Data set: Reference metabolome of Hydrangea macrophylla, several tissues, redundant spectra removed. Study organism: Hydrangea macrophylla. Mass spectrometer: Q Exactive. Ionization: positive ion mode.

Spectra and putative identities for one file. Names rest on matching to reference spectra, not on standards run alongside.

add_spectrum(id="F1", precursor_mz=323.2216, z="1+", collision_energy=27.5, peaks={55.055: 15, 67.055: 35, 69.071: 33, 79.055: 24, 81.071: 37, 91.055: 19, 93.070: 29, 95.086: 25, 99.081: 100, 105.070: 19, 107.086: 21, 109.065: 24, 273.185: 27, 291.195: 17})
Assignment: Fragment formulas: 273.185 C18H25O2+, 99.081 C6H11O+, 93.070 C7H9+, 81.071 C6H9+, 69.071 C5H9+, 67.055 C5H7+. The ion is C19H31O4+. Confidence 1.00.

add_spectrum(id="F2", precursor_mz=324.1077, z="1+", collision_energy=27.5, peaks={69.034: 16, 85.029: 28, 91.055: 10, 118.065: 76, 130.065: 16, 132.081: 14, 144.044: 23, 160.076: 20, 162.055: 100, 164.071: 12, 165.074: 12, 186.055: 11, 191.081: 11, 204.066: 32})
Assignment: Fragments: 162.055 C9H8NO2+, 118.065 C8H8N+. The ion is C15H18NO7+. Confidence 1.00.

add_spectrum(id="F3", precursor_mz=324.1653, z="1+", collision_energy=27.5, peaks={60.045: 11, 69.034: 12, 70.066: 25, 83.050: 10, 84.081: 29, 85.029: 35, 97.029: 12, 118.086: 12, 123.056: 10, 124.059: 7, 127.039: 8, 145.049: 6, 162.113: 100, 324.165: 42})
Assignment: Assigned ions: 162.113 C7H16NO3+, 85.029 C4H5O2+, 84.081 C5H10N+, 70.066 C4H8N+. Ion formula probably C13H26NO8+. Confidence 0.78.

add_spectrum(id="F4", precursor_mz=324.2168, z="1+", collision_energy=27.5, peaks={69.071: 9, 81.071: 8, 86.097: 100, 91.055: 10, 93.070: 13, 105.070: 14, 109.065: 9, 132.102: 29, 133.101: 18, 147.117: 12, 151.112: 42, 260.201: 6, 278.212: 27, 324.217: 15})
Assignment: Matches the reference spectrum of JA-L-Ile. Formula C18H29NO4, ion [M+H]+, structure CCC=CCC1C(=O)CCC1CC(=O)NC(C(=O)O)C(C)CC. No standard was run, so an isomer is possible.

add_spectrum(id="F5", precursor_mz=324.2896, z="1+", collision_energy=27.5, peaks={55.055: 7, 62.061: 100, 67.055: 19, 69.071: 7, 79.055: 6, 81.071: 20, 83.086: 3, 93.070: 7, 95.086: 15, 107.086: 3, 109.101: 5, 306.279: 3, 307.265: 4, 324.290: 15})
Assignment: Lipid NAE 18:2 (C20H37NO2, [M+H]+); chains and positions are not fixed. Confidence 0.99.

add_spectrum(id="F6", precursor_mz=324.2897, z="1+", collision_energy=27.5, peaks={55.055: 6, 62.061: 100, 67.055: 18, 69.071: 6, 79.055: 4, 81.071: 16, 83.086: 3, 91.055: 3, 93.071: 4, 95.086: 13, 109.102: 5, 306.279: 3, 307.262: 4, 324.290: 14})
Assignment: Fragments: 81.071 C6H9+, 67.055 C5H7+, 62.061 C2H8NO+. Lipid NAE 18:2 (C20H37NO2, [M+H]+); chains and positions are not fixed. Confidence 0.99.

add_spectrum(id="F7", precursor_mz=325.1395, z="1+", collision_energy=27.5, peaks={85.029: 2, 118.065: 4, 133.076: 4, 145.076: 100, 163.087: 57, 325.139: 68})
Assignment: Main product ions: 163.087 C9H11N2O+, 145.076 C9H9N2+, 133.076 C8H9N2+. C15H21N2O6+; most likely C15H20N2O6 as [M+H]+. No structure assigned. Likely class: Organooxygen compounds. Confidence 0.99.
Ranked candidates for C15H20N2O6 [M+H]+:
- Cc1ccc2nc(COC3OC(CO)C(O)C(O)C3O)[nH]c2c1 (in silico): 0.14
- other: 0.86

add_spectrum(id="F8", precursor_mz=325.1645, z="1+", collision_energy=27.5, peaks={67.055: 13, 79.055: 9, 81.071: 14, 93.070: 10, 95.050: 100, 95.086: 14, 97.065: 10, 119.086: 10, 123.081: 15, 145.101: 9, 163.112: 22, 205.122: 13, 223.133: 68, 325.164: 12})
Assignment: The ion is C17H25O6+. Confidence 0.99.

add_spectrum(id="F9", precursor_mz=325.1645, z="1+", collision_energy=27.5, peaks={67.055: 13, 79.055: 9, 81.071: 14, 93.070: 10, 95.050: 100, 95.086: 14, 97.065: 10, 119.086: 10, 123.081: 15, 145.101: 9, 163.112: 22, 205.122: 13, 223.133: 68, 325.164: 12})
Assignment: Fragment formulas: 223.133 C13H19O3+, 163.112 C11H15O+, 123.081 C8H11O+, 95.086 C7H11+, 95.050 C6H7O+, 81.071 C6H9+. The ion is C17H25O6+. Confidence 0.99.

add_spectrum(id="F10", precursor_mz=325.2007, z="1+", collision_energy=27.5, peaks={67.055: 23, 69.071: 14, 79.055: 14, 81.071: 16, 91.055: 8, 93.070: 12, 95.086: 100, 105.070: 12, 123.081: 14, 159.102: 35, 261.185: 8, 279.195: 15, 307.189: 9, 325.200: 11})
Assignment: Main product ions: 159.102 C8H15O3+, 95.086 C7H11+. The ion is C18H29O5+. Confidence 1.00.

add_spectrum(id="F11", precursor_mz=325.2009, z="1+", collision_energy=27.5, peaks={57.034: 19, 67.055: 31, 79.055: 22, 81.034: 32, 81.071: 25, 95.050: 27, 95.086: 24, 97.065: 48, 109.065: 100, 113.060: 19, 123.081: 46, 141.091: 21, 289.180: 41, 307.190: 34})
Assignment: Main product ions: 109.065 C7H9O+, 97.065 C6H9O+. The ion is C18H29O5+. Confidence 1.00.

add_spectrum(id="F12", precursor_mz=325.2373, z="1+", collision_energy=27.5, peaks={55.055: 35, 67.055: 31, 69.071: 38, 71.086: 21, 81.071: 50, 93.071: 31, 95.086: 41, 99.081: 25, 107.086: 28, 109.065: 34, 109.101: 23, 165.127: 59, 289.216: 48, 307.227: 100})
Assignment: Assigned ions: 307.227 C19H31O3+, 165.127 C11H17O+. C19H33O4+; most likely C19H32O4 as [M+H]+. No structure assigned. Confidence 0.92.

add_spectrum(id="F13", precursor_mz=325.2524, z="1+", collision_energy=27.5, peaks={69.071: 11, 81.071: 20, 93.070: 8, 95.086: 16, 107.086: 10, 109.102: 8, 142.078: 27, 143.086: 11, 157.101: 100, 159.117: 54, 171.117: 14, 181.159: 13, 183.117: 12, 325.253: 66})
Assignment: Assigned ions: 181.159 C12H21O+, 171.117 C13H15+, 159.117 C12H15+, 157.101 C12H13+, 95.086 C7H11+, 81.071 C6H9+. The ion is C23H33O+. Confidence 0.99.

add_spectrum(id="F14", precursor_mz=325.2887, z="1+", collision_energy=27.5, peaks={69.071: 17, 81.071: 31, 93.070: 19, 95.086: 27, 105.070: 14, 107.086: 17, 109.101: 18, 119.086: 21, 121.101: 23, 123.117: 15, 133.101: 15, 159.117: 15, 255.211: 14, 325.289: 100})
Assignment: Assigned ions: 121.101 C9H13+, 119.086 C9H11+, 109.101 C8H13+, 95.086 C7H11+, 93.070 C7H9+, 81.071 C6H9+. The ion is C24H37+. Confidence 0.94.

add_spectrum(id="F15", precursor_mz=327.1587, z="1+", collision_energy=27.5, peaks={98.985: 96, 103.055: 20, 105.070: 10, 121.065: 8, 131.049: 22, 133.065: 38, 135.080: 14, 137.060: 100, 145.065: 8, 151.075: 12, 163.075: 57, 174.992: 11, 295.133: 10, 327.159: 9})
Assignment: Peaks explained: 163.075 C10H11O2+, 137.060 C8H9O2+, 135.080 C9H11O+, 133.065 C9H9O+, 131.049 C9H7O+, 103.055 C8H7+. The ion is C20H23O4+. Confidence 1.00.
Ranked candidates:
- Secoisolariciresinol, COc1cc(CC(CO)C(CO)Cc2ccc(O)c(OC)c2)ccc1O as [M+H-2H2O]+: 0.30
- CC=Cc1cc(OC)c2c(c1)C(C)C(c1ccc(O)c(OC)c1)O2 as [M+H]+: 0.05
- other: 0.65

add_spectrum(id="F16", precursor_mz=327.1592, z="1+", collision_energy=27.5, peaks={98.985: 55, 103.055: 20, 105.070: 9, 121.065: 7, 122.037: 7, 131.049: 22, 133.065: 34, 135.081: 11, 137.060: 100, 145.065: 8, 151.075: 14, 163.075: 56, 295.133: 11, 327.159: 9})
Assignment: The ion is C20H23O4+. Confidence 1.00.
Ranked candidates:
- Secoisolariciresinol, COc1cc(CC(CO)C(CO)Cc2ccc(O)c(OC)c2)ccc1O as [M+H-2H2O]+: 0.30
- COc1ccc2c(c1)CC(C1COc3ccc(OC)cc3C1)CO2 as [M+H]+: 0.03
- other: 0.67

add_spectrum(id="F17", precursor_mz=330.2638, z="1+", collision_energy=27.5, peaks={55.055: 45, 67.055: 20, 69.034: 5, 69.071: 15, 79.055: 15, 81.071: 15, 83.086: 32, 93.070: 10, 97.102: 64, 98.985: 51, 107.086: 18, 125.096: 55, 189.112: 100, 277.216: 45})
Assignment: Fragments: 189.112 C9H17O4+, 125.096 C8H13O+, 97.102 C7H13+. C18H36NO4+; most likely C18H32O4 as [M+NH4]+. No structure assigned. Confidence 0.91.

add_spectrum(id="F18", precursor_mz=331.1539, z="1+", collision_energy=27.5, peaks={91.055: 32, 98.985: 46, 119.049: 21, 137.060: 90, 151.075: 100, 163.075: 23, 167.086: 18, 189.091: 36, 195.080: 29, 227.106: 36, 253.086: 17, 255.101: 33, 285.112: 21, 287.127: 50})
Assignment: Main product ions: 227.106 C15H15O2+, 189.091 C12H13O2+, 151.075 C9H11O2+, 137.060 C8H9O2+. C19H23O5+; most likely C19H22O5 as [M+H]+. No structure assigned. Confidence 0.93.

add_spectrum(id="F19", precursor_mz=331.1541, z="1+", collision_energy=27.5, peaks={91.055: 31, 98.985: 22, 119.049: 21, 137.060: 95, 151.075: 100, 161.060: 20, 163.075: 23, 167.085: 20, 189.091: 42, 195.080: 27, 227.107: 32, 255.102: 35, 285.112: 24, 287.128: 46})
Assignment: Main product ions: 287.128 C17H19O4+, 189.091 C12H13O2+, 151.075 C9H11O2+, 137.060 C8H9O2+. C19H23O5+; most likely C19H22O5 as [M+H]+. No structure assigned. Confidence 0.93.

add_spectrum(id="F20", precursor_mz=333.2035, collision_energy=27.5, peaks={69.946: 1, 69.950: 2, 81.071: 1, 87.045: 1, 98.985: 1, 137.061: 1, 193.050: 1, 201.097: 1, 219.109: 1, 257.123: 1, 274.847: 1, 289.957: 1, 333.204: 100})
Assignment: Not annotated.

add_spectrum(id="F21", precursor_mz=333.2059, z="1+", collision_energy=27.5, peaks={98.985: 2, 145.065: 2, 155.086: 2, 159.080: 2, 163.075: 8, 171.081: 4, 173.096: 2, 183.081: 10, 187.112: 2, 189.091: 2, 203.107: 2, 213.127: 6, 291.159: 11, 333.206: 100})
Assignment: Fragments: 291.159 C17H23O4+, 183.081 C13H11O+, 163.075 C10H11O2+. C20H29O4+; most likely C20H28O4 as [M+H]+. No structure assigned. Confidence 0.97.

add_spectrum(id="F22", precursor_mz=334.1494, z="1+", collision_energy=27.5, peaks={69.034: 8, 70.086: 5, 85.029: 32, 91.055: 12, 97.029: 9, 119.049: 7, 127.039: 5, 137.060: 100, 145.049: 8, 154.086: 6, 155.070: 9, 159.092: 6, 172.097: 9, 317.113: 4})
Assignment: C14H24NO8+; most likely C14H20O8 as [M+NH4]+. No structure assigned. Likely class: Organooxygen compounds. Confidence 0.97.
Ranked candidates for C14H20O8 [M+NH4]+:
- 2-Hydroxy-4-(2-hydroxyethyl)phenyl-beta-D-glucopyranoside, OCCc1ccc(OC2OC(CO)C(O)C(O)C2O)c(O)c1: 0.20
- Cimidahurinine, OCCc1ccc(O)c(OC2OC(CO)C(O)C(O)C2O)c1: 0.09
- other: 0.71

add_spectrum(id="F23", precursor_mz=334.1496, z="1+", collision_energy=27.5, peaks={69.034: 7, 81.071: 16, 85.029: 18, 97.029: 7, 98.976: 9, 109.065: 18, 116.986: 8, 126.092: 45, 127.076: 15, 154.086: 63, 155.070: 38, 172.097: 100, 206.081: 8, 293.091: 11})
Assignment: Main product ions: 172.097 C8H14NO3+, 154.086 C8H12NO2+, 126.092 C7H12NO+. The ion is C14H24NO8+. Confidence 1.00.

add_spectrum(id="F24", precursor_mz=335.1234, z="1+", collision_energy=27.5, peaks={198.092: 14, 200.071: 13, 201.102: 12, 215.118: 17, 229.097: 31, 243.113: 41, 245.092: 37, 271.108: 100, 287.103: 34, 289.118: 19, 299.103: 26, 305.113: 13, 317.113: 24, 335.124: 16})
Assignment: Peaks explained: 287.103 C15H15N2O4+, 271.108 C15H15N2O3+, 245.092 C13H13N2O3+, 243.113 C14H15N2O2+. C16H19N2O6+; most likely C16H18N2O6 as [M+H]+. No structure assigned. Confidence 0.83.

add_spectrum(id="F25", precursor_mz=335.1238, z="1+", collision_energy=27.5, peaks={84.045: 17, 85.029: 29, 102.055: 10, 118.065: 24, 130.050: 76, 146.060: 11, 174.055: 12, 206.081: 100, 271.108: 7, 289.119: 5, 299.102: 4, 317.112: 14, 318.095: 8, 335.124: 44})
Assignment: Fragments: 206.081 C11H12NO3+, 130.050 C5H8NO3+, 118.065 C8H8N+, 85.029 C4H5O2+. C16H19N2O6+; most likely C16H18N2O6 as [M+H]+. No structure assigned. Confidence 0.73.

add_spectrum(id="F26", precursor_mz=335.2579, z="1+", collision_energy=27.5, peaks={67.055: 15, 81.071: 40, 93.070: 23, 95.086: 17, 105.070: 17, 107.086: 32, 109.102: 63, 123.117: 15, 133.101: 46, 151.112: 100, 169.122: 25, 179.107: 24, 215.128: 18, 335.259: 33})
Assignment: Main product ions: 151.112 C10H15O+, 133.101 C10H13+, 109.102 C8H13+. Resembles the [M+H]+ spectrum of FA 18:4 (m/z 277.2162); the precursor differs by +C3H6O. So [M+H]+ of C21H34O3. Treat the relationship as a lead only.

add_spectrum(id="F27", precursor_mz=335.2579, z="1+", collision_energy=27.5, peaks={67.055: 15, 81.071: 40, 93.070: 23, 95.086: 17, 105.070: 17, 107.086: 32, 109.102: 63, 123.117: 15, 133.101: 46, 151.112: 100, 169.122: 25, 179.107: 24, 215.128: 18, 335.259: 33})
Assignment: Assigned ions: 169.122 C10H17O2+, 151.112 C10H15O+, 133.101 C10H13+, 109.102 C8H13+, 107.086 C8H11+, 81.071 C6H9+. Level 3: related to FA 18:4, with +C3H6O (+58.0419 Da). So [M+H]+ of C21H34O3. The link is tentative.

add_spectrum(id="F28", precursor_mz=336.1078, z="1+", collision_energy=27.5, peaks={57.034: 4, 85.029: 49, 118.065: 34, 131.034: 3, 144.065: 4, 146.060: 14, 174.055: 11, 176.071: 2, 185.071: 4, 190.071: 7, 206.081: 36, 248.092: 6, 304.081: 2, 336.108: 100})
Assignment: Fragment formulas: 206.081 C11H12NO3+, 146.060 C9H8NO+, 118.065 C8H8N+, 85.029 C4H5O2+. The ion is C16H18NO7+. Confidence 0.99.

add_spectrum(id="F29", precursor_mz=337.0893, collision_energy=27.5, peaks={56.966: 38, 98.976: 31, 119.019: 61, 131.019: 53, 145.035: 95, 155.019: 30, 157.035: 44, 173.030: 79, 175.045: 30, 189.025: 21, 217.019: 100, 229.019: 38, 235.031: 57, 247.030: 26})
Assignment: Unassigned.

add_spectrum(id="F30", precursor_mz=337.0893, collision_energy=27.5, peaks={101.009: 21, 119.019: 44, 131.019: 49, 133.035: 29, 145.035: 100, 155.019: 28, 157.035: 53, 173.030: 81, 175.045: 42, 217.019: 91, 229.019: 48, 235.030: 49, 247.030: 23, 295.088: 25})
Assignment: Not annotated.

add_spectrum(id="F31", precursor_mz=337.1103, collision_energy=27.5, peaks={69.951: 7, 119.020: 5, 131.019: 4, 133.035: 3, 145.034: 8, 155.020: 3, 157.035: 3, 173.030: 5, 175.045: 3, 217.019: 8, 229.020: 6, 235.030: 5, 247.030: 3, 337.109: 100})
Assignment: No confident match or formula.

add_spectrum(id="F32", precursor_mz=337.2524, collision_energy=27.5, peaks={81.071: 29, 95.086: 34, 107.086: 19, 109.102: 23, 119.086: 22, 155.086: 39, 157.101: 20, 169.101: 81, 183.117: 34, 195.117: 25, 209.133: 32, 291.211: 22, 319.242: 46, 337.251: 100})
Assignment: Not annotated.

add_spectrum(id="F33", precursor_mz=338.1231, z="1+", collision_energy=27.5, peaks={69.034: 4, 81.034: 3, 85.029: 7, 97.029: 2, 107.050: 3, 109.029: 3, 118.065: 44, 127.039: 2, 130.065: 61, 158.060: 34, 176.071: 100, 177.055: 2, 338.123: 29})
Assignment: Assigned ions: 176.071 C10H10NO2+, 158.060 C10H8NO+, 130.065 C9H8N+, 118.065 C8H8N+, 85.029 C4H5O2+. The ion is C16H20NO7+. Confidence 1.00.
